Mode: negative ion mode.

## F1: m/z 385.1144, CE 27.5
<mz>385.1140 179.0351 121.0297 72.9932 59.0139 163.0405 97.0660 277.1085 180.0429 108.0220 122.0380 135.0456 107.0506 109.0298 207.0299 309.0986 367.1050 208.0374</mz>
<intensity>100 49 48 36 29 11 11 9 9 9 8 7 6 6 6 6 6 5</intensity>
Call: Likely formula C17H22O10 ([M-H]-, ion C17H21O10-).

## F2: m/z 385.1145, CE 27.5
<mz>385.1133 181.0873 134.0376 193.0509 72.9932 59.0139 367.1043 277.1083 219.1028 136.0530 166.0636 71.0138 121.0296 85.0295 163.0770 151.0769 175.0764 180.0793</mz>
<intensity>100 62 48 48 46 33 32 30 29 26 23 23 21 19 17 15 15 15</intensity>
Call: Likely formula C17H22O10 ([M-H]-, ion C17H21O10-).

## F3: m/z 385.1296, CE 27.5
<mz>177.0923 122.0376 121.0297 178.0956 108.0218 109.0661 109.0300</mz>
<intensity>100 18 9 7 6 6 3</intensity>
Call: Ion formula probably C21H21O7-.

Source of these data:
Species named by the depositors: Amorpha fruticosa
Mass spectrometer: Q Exactive
Title: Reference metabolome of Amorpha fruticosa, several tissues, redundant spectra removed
